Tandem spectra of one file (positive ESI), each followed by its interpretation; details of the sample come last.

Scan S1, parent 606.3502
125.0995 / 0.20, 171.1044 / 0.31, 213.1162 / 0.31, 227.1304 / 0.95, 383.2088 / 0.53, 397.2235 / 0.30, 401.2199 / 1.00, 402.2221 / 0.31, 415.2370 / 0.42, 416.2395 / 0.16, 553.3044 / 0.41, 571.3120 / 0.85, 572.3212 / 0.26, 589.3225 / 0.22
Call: The ion is C29H52NO12+. Class: Glycerolipids. Elutes at 5.1 min.
Peaks:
  171.1044 C9H15O3+
  227.1304 C12H19O4+
  383.2088 C20H31O7+
  397.2235 C21H33O7+
  401.2199 C20H33O8+
  415.2370 C21H35O8+
  553.3044 C29H45O10+ (loss of 2 H2O + NH3)
  571.3120 C29H47O11+ (loss of H2O + NH3)
  589.3225 C29H49O12+ (loss of NH3)

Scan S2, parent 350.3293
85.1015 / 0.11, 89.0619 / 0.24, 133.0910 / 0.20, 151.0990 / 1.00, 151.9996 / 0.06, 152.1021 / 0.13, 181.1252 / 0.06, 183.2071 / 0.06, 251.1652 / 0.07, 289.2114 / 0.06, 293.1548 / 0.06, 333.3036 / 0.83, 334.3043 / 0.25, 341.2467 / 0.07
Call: Likely formula C19H40O4 ([M+NH4]+, ion C19H44NO4+). Elutes at 7.0 min.
Peaks:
  85.1015 C6H13+
  151.0990 C6H15O4+
  333.3036 C19H41O4+ (loss of NH3)
Ranked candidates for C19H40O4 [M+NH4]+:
  2-[2-(2-tridecoxyethoxy)ethoxy]ethanol, CCCCCCCCCCCCCOCCOCCOCCO, p=0.50
  2-[2-[2-(11-methyldodecoxy)ethoxy]ethoxy]ethanol, CC(C)CCCCCCCCCCOCCOCCOCCO, p=0.08
  other, p=0.42

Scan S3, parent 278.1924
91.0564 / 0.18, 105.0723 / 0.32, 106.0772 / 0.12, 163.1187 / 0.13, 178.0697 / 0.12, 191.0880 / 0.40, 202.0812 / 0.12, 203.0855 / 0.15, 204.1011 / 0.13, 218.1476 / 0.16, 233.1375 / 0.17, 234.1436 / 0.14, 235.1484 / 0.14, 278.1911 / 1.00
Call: The ion is C20H24N+. Class: Dibenzocycloheptenes. Elutes at 8.0 min.
Peaks:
  91.0564 C7H7+
  105.0723 C8H9+
  191.0880 C15H11+ (loss of C5H13N)
  235.1484 C18H19+ (loss of C2H5N)
  278.1911 precursor

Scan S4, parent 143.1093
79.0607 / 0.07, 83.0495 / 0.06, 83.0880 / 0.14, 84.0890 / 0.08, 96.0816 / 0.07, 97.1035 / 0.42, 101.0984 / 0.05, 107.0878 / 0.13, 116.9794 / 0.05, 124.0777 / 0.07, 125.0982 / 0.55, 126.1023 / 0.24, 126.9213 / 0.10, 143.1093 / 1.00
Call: Likely formula C8H14O2 ([M+H]+, ion C8H15O2+). Class: Lactones. Elutes at 3.3 min.
Peaks:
  83.0495 C5H7O+ (loss of C3H8O)
  83.0880 C6H11+ (loss of C2H4O2)
  97.1035 C7H13+ (loss of CH2O2)
  101.0984 C6H13O+ (loss of C2H2O)
  107.0878 C8H11+ (loss of 2 H2O)
  125.0982 C8H13O+ (loss of H2O)
  143.1093 precursor
Ranked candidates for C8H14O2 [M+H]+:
  CCCC1CCCC(=O)O1, p=0.20
  gamma-Octanolactone, CCCCC1CCC(=O)O1, p=0.12
  other, p=0.68

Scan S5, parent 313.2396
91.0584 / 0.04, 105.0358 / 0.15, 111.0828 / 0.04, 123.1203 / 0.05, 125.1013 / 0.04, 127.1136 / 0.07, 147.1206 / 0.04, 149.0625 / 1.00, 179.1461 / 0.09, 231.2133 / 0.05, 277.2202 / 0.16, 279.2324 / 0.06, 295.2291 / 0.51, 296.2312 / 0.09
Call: Likely formula C18H32O4 ([M+H]+, ion C18H33O4+). Elutes at 5.3 min.
Peaks:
  105.0358 C7H5O+
  111.0828 C7H11O+
  127.1136 C8H15O+
  149.0625 C9H9O2+
  179.1461 C12H19O+
  231.2133 C17H27+ (loss of CH6O4)
  277.2202 C18H29O2+ (loss of 2 H2O)
  295.2291 C18H31O3+ (loss of H2O)

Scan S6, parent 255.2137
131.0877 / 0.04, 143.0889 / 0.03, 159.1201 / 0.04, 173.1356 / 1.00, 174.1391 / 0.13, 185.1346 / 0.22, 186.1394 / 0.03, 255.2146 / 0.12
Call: The ion is C19H27+. Elutes at 6.5 min.
Peaks:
  131.0877 C10H11+
  173.1356 C13H17+ (loss of C6H10)
  185.1346 C14H17+ (loss of C5H10)
  255.2146 precursor
Ranked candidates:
  C=C1CCCC2(C)c3ccc(C(C)C)cc3CCC12 as [M+H]+, p=0.30
  18-Norabieta-8,11,13-trien-4-ol, CC(C)c1ccc2c(c1)CCC1C(C)(O)CCCC21C as [M+H-H2O]+, p=0.28
  C=C1CCC(C)C2c3ccc(C(C)C)cc3CCC12 as [M+H]+, p=0.06
  CC1=CCC2(C)c3ccc(C(C)C)cc3CCC2C1 as [M+H]+, p=0.05
  other, p=0.31

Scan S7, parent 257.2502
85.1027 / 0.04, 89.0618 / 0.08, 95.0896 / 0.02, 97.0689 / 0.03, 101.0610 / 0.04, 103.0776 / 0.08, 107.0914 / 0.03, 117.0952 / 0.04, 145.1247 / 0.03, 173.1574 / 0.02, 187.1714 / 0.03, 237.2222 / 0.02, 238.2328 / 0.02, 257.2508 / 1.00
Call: The ion is C16H33O2+. Elutes at 7.6 min.
Peaks:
  85.1027 C6H13+
  101.0610 C5H9O2+
  103.0776 C5H11O2+
  145.1247 C8H17O2+
  187.1714 C11H23O2+ (loss of C5H10)
  257.2508 precursor
Ranked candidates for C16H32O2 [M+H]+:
  Methyl pentadecanoate, CCCCCCCCCCCCCCC(=O)OC, p=0.31
  Palmitic acid, CCCCCCCCCCCCCCCC(=O)O, p=0.04
  Ethyl myristate, CCCCCCCCCCCCCC(=O)OCC, p=0.04
  other, p=0.61

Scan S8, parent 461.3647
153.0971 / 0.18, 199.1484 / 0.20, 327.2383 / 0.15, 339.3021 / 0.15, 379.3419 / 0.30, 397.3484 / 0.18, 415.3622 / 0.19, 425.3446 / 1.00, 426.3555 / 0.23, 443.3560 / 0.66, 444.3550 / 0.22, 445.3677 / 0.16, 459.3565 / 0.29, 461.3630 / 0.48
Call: The ion is C29H49O4+. Elutes at 7.3 min.
Peaks:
  199.1484 C15H19+
  379.3419 C28H43+ (loss of CH6O4)
  397.3484 C28H45O+ (loss of CH2O2 + H2O)
  415.3622 C28H47O2+ (loss of CH2O2)
  425.3446 C29H45O2+ (loss of 2 H2O)
  443.3560 C29H47O3+ (loss of H2O)

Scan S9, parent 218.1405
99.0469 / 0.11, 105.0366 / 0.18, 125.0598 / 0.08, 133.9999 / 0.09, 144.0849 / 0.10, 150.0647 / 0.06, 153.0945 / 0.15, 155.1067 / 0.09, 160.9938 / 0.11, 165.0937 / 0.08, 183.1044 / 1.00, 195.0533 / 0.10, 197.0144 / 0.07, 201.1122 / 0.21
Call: The ion is C10H20NO4+. Elutes at 1.7 min.
Peaks:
  125.0598 C7H9O2+ (loss of C3H11NO2)
  155.1067 C9H15O2+ (loss of CH5NO2)
  165.0937 C10H13O2+ (loss of 2 H2O + NH3)
  183.1044 C10H15O3+ (loss of H2O + NH3)
  201.1122 C10H17O4+ (loss of NH3)

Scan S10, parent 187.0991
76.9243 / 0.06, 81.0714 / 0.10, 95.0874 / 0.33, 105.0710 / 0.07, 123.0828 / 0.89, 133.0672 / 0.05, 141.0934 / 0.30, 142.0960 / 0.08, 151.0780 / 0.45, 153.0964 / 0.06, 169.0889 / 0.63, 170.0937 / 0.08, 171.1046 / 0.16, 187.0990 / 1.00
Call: Likely formula C9H14O4 ([M+H]+, ion C9H15O4+). Elutes at 2.3 min.
Peaks:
  81.0714 C6H9+
  95.0874 C7H11+ (loss of C2H4O4)
  105.0710 C8H9+ (loss of CH6O4)
  123.0828 C8H11O+ (loss of CH2O2 + H2O)
  133.0672 C9H9O+ (loss of 3 H2O)
  141.0934 C8H13O2+ (loss of CH2O2)
  151.0780 C9H11O2+ (loss of 2 H2O)
  169.0889 C9H13O3+ (loss of H2O)
  187.0990 precursor

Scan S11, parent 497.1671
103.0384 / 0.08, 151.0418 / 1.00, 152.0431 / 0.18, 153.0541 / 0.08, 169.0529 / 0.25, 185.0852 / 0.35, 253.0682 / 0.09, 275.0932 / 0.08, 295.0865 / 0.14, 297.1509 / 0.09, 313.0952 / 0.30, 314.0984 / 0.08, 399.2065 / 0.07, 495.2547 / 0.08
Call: Likely formula C23H28O12 ([M+H]+, ion C23H29O12+). Class: Tannins. Elutes at 3.3 min.
Peaks:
  103.0384 C4H7O3+
  151.0418 C8H7O3+
  275.0932 C15H15O5+
  295.0865 C14H15O7+
  297.1509 C19H21O3+
  313.0952 C14H17O8+
Ranked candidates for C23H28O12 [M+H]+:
  COc1cc(C(=O)OCC2OC(Oc3cc(OC)c(OC)c(OC)c3)C(O)C(O)C2O)ccc1O, p=0.44
  other, p=0.56

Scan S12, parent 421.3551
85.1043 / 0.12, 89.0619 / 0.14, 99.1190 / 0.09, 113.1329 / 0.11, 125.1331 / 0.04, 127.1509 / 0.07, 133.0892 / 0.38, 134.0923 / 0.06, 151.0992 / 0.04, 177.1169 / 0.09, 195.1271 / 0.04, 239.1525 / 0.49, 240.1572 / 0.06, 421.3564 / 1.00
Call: The ion is C23H49O6+. Class: Organooxygen compounds. May be an in-source fragment. Elutes at 6.6 min.
Peaks:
  99.1190 C7H15+
  113.1329 C8H17+
  125.1331 C9H17+
  127.1509 C9H19+
  151.0992 C6H15O4+
  239.1525 C10H23O6+
  421.3564 precursor

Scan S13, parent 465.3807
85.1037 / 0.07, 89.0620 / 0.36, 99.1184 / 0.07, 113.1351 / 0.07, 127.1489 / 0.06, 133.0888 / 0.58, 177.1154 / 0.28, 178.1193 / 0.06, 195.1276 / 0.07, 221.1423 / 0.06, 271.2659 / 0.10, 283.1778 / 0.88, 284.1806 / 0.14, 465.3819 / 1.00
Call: Likely formula C25H52O7 ([M+H]+, ion C25H53O7+). Elutes at 6.7 min.
Peaks:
  99.1184 C7H15+
  113.1351 C8H17+
  127.1489 C9H19+
  177.1154 C8H17O4+
  221.1423 C10H21O5+
  271.2659 C17H35O2+
  283.1778 C12H27O7+
  465.3819 precursor
Ranked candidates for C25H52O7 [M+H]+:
  CCCCCCCCCCCCCOCCOCCOCCOCCOCCOCCO, p=0.34
  CC(C)CCCCCCCCCCOCCOCCOCCOCCOCCOCCO, p=0.13
  other, p=0.53

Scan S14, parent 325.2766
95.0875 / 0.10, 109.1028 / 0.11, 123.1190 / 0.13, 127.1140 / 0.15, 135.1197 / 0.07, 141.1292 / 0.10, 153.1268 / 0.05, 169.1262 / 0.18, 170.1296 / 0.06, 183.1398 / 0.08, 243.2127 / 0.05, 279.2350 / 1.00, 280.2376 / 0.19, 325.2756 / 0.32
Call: The ion is C20H37O3+. Elutes at 7.5 min.
Peaks:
  95.0875 C7H11+
  109.1028 C8H13+
  123.1190 C9H15+
  127.1140 C8H15O+
  135.1197 C10H15+
  141.1292 C9H17O+
  183.1398 C11H19O2+
  243.2127 C18H27+ (loss of C2H10O3)
  279.2350 C18H31O2+ (loss of C2H6O)
  325.2756 precursor

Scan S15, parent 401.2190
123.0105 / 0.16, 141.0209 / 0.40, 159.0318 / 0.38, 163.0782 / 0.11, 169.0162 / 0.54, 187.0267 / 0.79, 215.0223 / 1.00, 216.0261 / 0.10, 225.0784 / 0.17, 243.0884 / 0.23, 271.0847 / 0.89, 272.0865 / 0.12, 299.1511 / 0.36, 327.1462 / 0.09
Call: Likely formula C20H32O8 ([M+H]+, ion C20H33O8+). Class: Carboxylic acids and derivatives. Elutes at 6.3 min.
Peaks:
  141.0209 C6H5O4+
  159.0318 C6H7O5+
  163.0782 C10H11O2+
  169.0162 C7H5O5+
  187.0267 C7H7O6+
  215.0223 C8H7O7+
  225.0784 C11H13O5+
  243.0884 C11H15O6+
  271.0847 C12H15O7+
  299.1511 C15H23O6+
  327.1462 C16H23O7+ (loss of C4H10O)

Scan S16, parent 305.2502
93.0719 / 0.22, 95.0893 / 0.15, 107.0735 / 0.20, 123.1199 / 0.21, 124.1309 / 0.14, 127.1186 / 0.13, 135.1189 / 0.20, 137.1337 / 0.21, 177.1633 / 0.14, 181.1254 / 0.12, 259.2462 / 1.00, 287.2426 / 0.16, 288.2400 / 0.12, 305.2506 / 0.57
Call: The ion is C20H33O2+. Elutes at 7.4 min.
Peaks:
  93.0719 C7H9+
  135.1189 C10H15+
  137.1337 C10H17+
  181.1254 C11H17O2+
  259.2462 C19H31+ (loss of CH2O2)
  305.2506 precursor

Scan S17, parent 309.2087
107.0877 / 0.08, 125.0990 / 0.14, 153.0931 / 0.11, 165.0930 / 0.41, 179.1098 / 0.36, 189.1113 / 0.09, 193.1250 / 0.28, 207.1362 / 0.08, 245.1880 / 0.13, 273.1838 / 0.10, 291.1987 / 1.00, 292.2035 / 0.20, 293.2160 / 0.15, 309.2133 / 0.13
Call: The ion is C18H29O4+. Elutes at 5.8 min.
Peaks:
  107.0877 C8H11+
  153.0931 C9H13O2+
  165.0930 C10H13O2+
  179.1098 C11H15O2+
  193.1250 C12H17O2+
  291.1987 C18H27O3+ (loss of H2O)

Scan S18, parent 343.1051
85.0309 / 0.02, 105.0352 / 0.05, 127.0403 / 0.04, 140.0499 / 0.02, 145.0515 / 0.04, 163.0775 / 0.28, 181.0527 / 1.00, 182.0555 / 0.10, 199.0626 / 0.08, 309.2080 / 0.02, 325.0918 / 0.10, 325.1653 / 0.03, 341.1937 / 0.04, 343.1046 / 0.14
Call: The ion is C15H19O9+. Elutes at 2.9 min.
Peaks:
  105.0352 C7H5O+
  145.0515 C6H9O4+
  163.0775 C10H11O2+
  181.0527 C9H9O4+
  199.0626 C9H11O5+
  325.0918 C15H17O8+ (loss of H2O)
  343.1046 precursor

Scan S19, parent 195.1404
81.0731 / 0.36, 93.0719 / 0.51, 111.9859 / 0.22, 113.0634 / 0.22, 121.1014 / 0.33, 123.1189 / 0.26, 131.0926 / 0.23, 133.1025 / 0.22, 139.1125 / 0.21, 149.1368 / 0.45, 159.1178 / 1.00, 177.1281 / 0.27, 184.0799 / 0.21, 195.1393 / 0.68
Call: The ion is C12H19O2+. Elutes at 4.2 min.
Peaks:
  93.0719 C7H9+
  121.1014 C9H13+ (loss of C3H6O2)
  123.1189 C9H15+ (loss of C3H4O2)
  133.1025 C10H13+ (loss of C2H6O2)
  139.1125 C9H15O+ (loss of C3H4O)
  159.1178 C12H15+ (loss of 2 H2O)
  177.1281 C12H17O+ (loss of H2O)
  195.1393 precursor

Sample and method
Organism: Homo sapiens
Mass spectrometer: maXis
Preparation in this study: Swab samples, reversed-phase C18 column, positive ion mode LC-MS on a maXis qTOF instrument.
Material: skin swab, chest
Method: C18 column, positive mode, maXis
Study: Surferbiome Morocco
